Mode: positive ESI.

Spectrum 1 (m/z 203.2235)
58.0657 5 <C3H8N+>, 84.0811 6 <C5H10N+>, 100.0216 3, 112.1122 77, 116.0166 4, 129.1388 100 <C7H17N2+ from *CCCCNCCCN>, 203.2234 15 <C10H27N4+ precursor>
ID: Putatively Spermine (C10H26N4, [M+H]+): NCCCNCCCCNCCCN. Observed at 75 s.

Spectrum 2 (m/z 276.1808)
60.0813 11 <C3H10N+>, 85.0286 100 <C4H5O2+>, 115.0755 11 <C6H11O2+>, 145.0498 12 <C6H9O4+>, 158.0493 26, 176.0602 13, 202.0389 50, 217.1080 11 <C10H17O5+ (C3H9N lost)>, 220.0498 18, 276.1811 88 <C13H26NO5+ precursor>
ID: Fragments are those of a acylcarnitine. Mass fits CAR 6:0;O, C13H25NO5, as [M+H]+. The places of the oxygens and of any double bond are not determined. Observed at 76 s.

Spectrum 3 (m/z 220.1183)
72.0448 9 <C3H6NO+>, 85.0650 8 <C5H9O+>, 90.0551 100 <C3H8NO2+>, 98.0238 7 <C4H4NO2+>, 103.0755 7 <C5H11O2+ from *C(O)C(C)(C)CO>, 116.0344 16 <C4H6NO3+ from *C(=O)NCCC(=O)O>, 124.0759 12 <C7H10NO+ (C2H8O4 lost)>, 184.0971 26 <C9H14NO3+ (2 H2O lost)>, 202.1076 36 <C9H16NO4+ (H2O lost)>, 220.1181 43 <C9H18NO5+ precursor>
ID: C9H17NO5, seen as [M+H]+. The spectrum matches pantothenic acid, CC(C)(CO)C(O)C(=O)NCCC(=O)O (MSI level 2). Observed at 80 s.

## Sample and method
Organism: Mus musculus
Acquired on: Q Exactive
Preparation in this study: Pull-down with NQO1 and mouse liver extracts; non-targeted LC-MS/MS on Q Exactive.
Material: liver extract
Dataset: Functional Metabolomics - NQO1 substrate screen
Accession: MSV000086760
